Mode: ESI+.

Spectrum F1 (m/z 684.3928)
strong (>30%): 230.113 243.134 356.217
medium (5-30%): 185.165 [C10H21N2O+] 213.087 215.139 [C10H19N2O3+] 231.116 244.138 329.182 357.219 427.290 455.283 681.320
weak (<5%): 213.157 328.224 342.200 682.326 684.392 [C31H54N7O10+ (precursor)]
What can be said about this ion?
C31H54N7O10+; most likely C31H53N7O10 as [M+H]+. No structure assigned. Class: Carboxylic acids and derivatives. Confidence 0.94. RT = 222 s

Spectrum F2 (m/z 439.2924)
strong (>30%): 229.155 [C11H21N2O3+] 326.208
medium (5-30%): 98.061 [C5H8NO+] 126.054 183.149 [C10H19N2O+] 211.145 [C11H19N2O2+] 230.157 327.212
weak (<5%): 86.096 184.154 195.113 [C10H15N2O2+] 197.162 215.140
What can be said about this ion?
C22H39N4O5+; most likely C22H38N4O5 as [M+H]+. No structure assigned. Class: Polypeptides. Confidence 0.98. RT = 223 s.
Candidates for C22H38N4O5 [M+H]+, with the chance of each: CC(C)CC(N)C(=O)N1CCCC1C(=O)N1CCCC1C(=O)NC(CC(C)C)C(=O)O 9% | CCC(C)C(N)C(=O)N1CCCC1C(=O)N1CCCC1C(=O)NC(CC(C)C)C(=O)O (in silico) 7% | CCC(C)C(NC(=O)C1CCCN1C(=O)C1CCCN1C(=O)C(N)CC(C)C)C(=O)O (in silico) 4% | CCC(C)C(N)C(=O)N1CCCC1C(=O)N1CCCC1C(=O)NC(C(=O)O)C(C)CC (in silico) 4% | none of these 76%

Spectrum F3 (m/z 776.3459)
strong (>30%): 203.103 411.188
medium (5-30%): 136.075 [C8H10NO+] 159.077 [C6H11N2O3+] 197.129 [C10H17N2O2+] 204.106 225.123 [C11H17N2O3+] 340.151 366.167 383.193 384.197 412.191 546.257 574.251 575.255
weak (<5%): 351.205 365.181 367.174
Identity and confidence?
C35H50N7O13+; most likely C35H49N7O13 as [M+H]+. No structure assigned. Confidence 0.94. RT = 223 s.
Candidates for C35H49N7O13 [M+H]+, with the chance of each: CC(C)CC(NC(=O)C1CCC(=O)N1)C(=O)NC(CC(=O)O)C(=O)NC(C)C(=O)NC(Cc1ccc(O)cc1)C(=O)N1CCCC1C(=O)NC(CO)C(=O)O (in silico) 10% | none of these 90%

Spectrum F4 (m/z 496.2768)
strong (>30%): 183.149 [C10H19N2O+] 266.114 [C12H16N3O4+] 351.203 [C17H27N4O4+]
medium (5-30%): 155.081 [C7H11N2O2+] 169.060 [C7H9N2O3+] 183.077 [C8H11N2O3+] 184.153 211.142 215.138 [C10H19N2O3+] 238.118 [C11H16N3O3+] 267.117 352.205 379.201
weak (<5%): 86.094 127.088 141.065 185.161 239.123
What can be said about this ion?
C23H38N5O7+; most likely C23H37N5O7 as [M+H]+. No structure assigned. Confidence 0.98. RT = 225 s.
Candidates for C23H37N5O7 [M+H]+, with the chance of each: CCC(C)C(NC(=O)C1CCCN1C(=O)CNC(=O)C1CCC(=O)N1)C(=O)NC(C(=O)O)C(C)C (in silico) 15% | CC(C)CC(NC(=O)C1CCCN1C(=O)CNC(=O)C1CCC(=O)N1)C(=O)NC(C(=O)O)C(C)C (in silico) 4% | none of these 81%

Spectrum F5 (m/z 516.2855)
strong (>30%): 153.102 [C8H13N2O+] 201.105 [C9H17N2OS+] 229.101
medium (5-30%): 120.080 [C8H10N+] 129.103 [C6H13N2O+] 156.076 [C6H10N3O2+] 171.117 [C13H15+] 172.117 175.106 183.147 202.109 203.102 [C8H15N2O4+] 217.137 [C10H21N2OS+] 229.155 [C11H21N2O3+] 245.128 [C14H17N2O2+] 247.130 [C10H19N2O5+] 342.182 419.192
Best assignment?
C23H42N5O6S+; most likely C23H41N5O6S as [M+H]+. No structure assigned. Confidence 0.94. RT = 226 s

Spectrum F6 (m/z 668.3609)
strong (>30%): 212.104 [C9H14N3O3+] 229.156 [C11H21N2O3+] 440.251
medium (5-30%): 167.082 [C8H11N2O2+] 184.109 195.077 [C9H11N2O3+] 201.124 [C9H17N2O3+] 213.107 230.159 309.149 326.173 343.199 441.254
weak (<5%): 229.123 264.136 292.131 377.220 423.225
What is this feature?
C30H50N7O10+; most likely C30H49N7O10 as [M+H]+. No structure assigned. Confidence 1.00. RT = 230 s

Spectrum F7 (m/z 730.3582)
strong (>30%): 244.166 [C11H22N3O3+] 730.358 [C35H52N7O8S+ (precursor)]
medium (5-30%): 147.113 [C6H15N2O2+] 217.133 [C13H17N2O+] 226.155 [C11H20N3O2+] 245.169 340.133 488.287
weak (<5%): 129.102 [C6H13N2O+] 218.136 245.129 [C14H17N2O2+] 341.136 391.234 459.206 487.201 489.289
Best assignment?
C35H52N7O8S+; most likely C35H51N7O8S as [M+H]+. No structure assigned. Confidence 0.96. RT = 239 s.
Candidates for C35H51N7O8S [M+H]+, with the chance of each: CSCCC(NC(=O)C1CCC(=O)N1)C(=O)N1CCCC1C(=O)NC(Cc1ccccc1)C(=O)N1CCCC1C(=O)NC(CCCCN)C(=O)O (in silico) 23% | none of these 77%

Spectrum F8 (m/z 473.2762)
strong (>30%): 217.134 [C13H17N2O+] 229.155 [C11H21N2O3+]
medium (5-30%): 120.080 [C8H10N+] 218.136 230.158 245.129 [C14H17N2O2+] 376.224 [C20H30N3O4+ (C5H7NO lost)] 473.275 [C25H37N4O5+ (precursor)]
weak (<5%): 183.149 [C10H19N2O+] 246.132 279.170
Identity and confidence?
C25H37N4O5+; most likely C25H36N4O5 as [M+H]+. No structure assigned. Class: Polypeptides. Confidence 1.00. RT = 250 s.
Candidates for C25H36N4O5 [M+H]+, with the chance of each: CCC(C)C(NC(=O)C1CCCN1C(=O)C(Cc1ccccc1)NC(=O)C1CCCN1)C(=O)O (in silico) 19% | CC(C)CC(NC(=O)C1CCCN1C(=O)C(Cc1ccccc1)NC(=O)C1CCCN1)C(=O)O (in silico) 3% | none of these 78%

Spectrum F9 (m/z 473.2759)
strong (>30%): 217.133 [C13H17N2O+] 229.155 [C11H21N2O3+]
medium (5-30%): 120.081 [C8H10N+] 183.149 [C10H19N2O+] 218.137 230.158 245.128 [C14H17N2O2+] 376.222 [C20H30N3O4+ (C5H7NO lost)] 473.271 [C25H37N4O5+ (precursor)]
weak (<5%): 165.101 181.133 215.138 279.169 [C15H23N2O3+]
Best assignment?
C25H37N4O5+; most likely C25H36N4O5 as [M+H]+. No structure assigned. Confidence 0.99. RT = 254 s.
Candidates for C25H36N4O5 [M+H]+, with the chance of each: CCC(C)C(NC(=O)C1CCCN1C(=O)C(Cc1ccccc1)NC(=O)C1CCCN1)C(=O)O (in silico) 19% | CC(C)CC(NC(=O)C1CCCN1C(=O)C(Cc1ccccc1)NC(=O)C1CCCN1)C(=O)O (in silico) 3% | none of these 78%

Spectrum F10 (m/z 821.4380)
strong (>30%): 169.134 [C9H17N2O+] 215.140 [C10H19N2O3+] 272.161 338.136 385.246 409.209 437.204 550.288 607.310
medium (5-30%): 155.082 [C7H11N2O2+] 197.129 [C10H17N2O2+] 216.143 367.235 410.213 438.208 551.292 581.367 608.314
What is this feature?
C38H61N8O12+; most likely C38H60N8O12 as [M+H]+. No structure assigned. Confidence 0.93. RT = 265 s.
Candidates for C38H60N8O12 [M+H]+, with the chance of each: CC(C)CC(NC(=O)C(NC(=O)C1CCCN1C(=O)C(CCC(=O)O)NC(=O)C1CCC(=O)N1)C(C)C)C(=O)NCC(=O)N1CCCC1C(=O)NC(C(=O)O)C(C)C (in silico) 20% | none of these 80%

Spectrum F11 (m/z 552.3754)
strong (>30%): 183.149 [C10H19N2O+] 211.144 [C11H19N2O2+] 229.155 [C11H21N2O3+]
medium (5-30%): 212.147 230.158 324.229 [C17H30N3O3+] 342.239 [C17H32N3O4+] 552.376 [C28H50N5O6+ (precursor)]
weak (<5%): 86.097 184.152 230.114 306.218 439.293
What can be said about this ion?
C28H50N5O6+; most likely C28H49N5O6 as [M+H]+. No structure assigned. Class: Carboxylic acids and derivatives. Confidence 0.98. RT = 287 s.
Candidates for C28H49N5O6 [M+H]+, with the chance of each: CC(C)CC(N)C(=O)N1CCCC1C(=O)NC(CC(C)C)C(=O)N1CCCC1C(=O)NC(CC(C)C)C(=O)O 33% | CCC(C)C(N)C(=O)N1CCCC1C(=O)NC(C(=O)N1CCCC1C(=O)NC(C(=O)O)C(C)CC)C(C)CC (in silico) 10% | none of these 57%

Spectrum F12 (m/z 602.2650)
strong (>30%): 217.134 [C13H17N2O+] 245.129 [C14H17N2O2+]
medium (5-30%): 116.070 [C5H10NO2+] 167.081 [C8H11N2O2+] 218.137 229.153 257.096 263.140 [C14H19N2O3+] 340.132 [C15H22N3O4S+] 341.136 360.192 459.206
weak (<5%): 183.148 215.086 243.080 244.126 246.131 487.199
What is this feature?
C29H40N5O7S+; most likely C29H39N5O7S as [M+H]+. No structure assigned. Confidence 0.97. RT = 291 s.
Candidates for C29H39N5O7S [M+H]+, with the chance of each: CSCCC(NC(=O)C1CCC(=O)N1)C(=O)N1CCCC1C(=O)NC(Cc1ccccc1)C(=O)N1CCCC1C(=O)O (in silico) 22% | none of these 78%

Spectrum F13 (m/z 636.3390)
strong (>30%): 233.128 [C13H17N2O2+] 261.123 [C14H17N2O3+]
medium (5-30%): 120.081 [C8H10N+] 136.076 [C8H10NO+] 183.147 211.145 [C11H19N2O2+] 213.123 [C10H17N2O3+] 217.131 226.117 [C10H16N3O3+] 227.102 [C10H15N2O4+] 229.155 [C11H21N2O3+] 230.116 [C14H16NO2+] 233.168 234.130 262.127 279.134 [C14H19N2O4+] 326.172 [C15H24N3O5+] 376.182 [C14H26N5O7+]
What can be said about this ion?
C34H46N5O7+; most likely C34H45N5O7 as [M+H]+. No structure assigned. Confidence 0.91. RT = 303 s.
Candidates for C34H45N5O7 [M+H]+, with the chance of each: CCC(C)C(NC(=O)C(N)Cc1ccccc1)C(=O)N1CCCC1C(=O)NC(Cc1ccc(O)cc1)C(=O)N1CCCC1C(=O)O (in silico) 7% | CC(C)CC(NC(=O)C(N)Cc1ccccc1)C(=O)N1CCCC1C(=O)NC(Cc1ccc(O)cc1)C(=O)N1CCCC1C(=O)O (in silico) 5% | none of these 88%

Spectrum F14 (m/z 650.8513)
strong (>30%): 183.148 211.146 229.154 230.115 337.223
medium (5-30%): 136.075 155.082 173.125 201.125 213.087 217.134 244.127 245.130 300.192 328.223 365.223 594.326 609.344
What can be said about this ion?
No annotation. RT = 304 s

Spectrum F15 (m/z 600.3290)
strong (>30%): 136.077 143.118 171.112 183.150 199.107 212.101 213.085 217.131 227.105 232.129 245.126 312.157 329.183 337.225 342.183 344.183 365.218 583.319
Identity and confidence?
Unassigned. RT = 308 s

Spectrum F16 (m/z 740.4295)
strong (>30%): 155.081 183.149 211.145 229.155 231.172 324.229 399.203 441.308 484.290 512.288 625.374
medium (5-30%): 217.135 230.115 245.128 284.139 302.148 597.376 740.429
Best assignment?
No confident match or formula. RT = 311 s

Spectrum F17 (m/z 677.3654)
strong (>30%): 155.082 [C7H11N2O2+] 183.149 [C10H19N2O+] 211.144 [C11H19N2O2+] 376.223 [C20H30N3O4+]
medium (5-30%): 120.080 [C8H10N+] 127.086 [C6H11N2O+] 184.152 217.133 [C13H17N2O+] 229.154 [C11H21N2O3+] 245.129 [C14H17N2O2+] 279.171 [C15H23N2O3+] 284.140 [C16H18N3O2+] 302.150 [C16H20N3O3+] 371.207 377.227 399.204 484.293 677.367 [C36H49N6O7+ (precursor)]
Which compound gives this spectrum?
C36H49N6O7+; most likely C36H48N6O7 as [M+H]+. No structure assigned. Confidence 0.97. RT = 312 s

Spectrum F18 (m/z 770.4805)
strong (>30%): 473.276
medium (5-30%): 199.144 [C10H19N2O2+] 376.223 474.279 770.479 [C40H64N7O8+ (precursor)]
weak (<5%): 171.148 195.113 197.128 217.133 245.128 [C14H17N2O2+] 279.170 298.213 342.181 360.191 377.227 475.282 572.344
Best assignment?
C40H64N7O8+; most likely C40H63N7O8 as [M+H]+. No structure assigned. Confidence 0.96. RT = 314 s.
Candidates for C40H63N7O8 [M+H]+, with the chance of each: CC(C)CC(NC(=O)C(Cc1ccccc1)NC(=O)C1CCCN1C(=O)C1CCCN1C(=O)C(NC(=O)C(NC(=O)C(N)C(C)C)C(C)C)C(C)C)C(=O)O (in silico) 15% | none of these 85%

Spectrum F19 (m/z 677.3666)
strong (>30%): 155.081 [C7H11N2O2+] 183.148 [C10H19N2O+] 211.144 [C11H19N2O2+] 376.223 [C20H30N3O4+]
medium (5-30%): 120.081 [C8H10N+] 127.087 [C6H11N2O+] 184.152 212.146 217.134 [C13H17N2O+] 229.153 245.123 [C9H17N4O4+] 279.169 [C15H23N2O3+] 284.138 [C16H18N3O2+] 302.150 [C16H20N3O3+] 371.209 377.227 399.201 677.363 [C36H49N6O7+ (precursor)]
Annotation?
C36H49N6O7+; most likely C36H48N6O7 as [M+H]+. No structure assigned. Confidence 0.97. RT = 314 s

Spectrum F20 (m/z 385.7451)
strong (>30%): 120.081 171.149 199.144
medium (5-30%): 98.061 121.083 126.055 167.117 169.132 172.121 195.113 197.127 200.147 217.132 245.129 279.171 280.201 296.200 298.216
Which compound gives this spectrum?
Unknown. RT = 316 s

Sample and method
Organism or sample type: Staphylococcus aureus
Mass spectrometer: impact
This injection: method: positive polarity, MS2; strain: TCH1516; medium: CA-MHB; time: 4.0 h
Data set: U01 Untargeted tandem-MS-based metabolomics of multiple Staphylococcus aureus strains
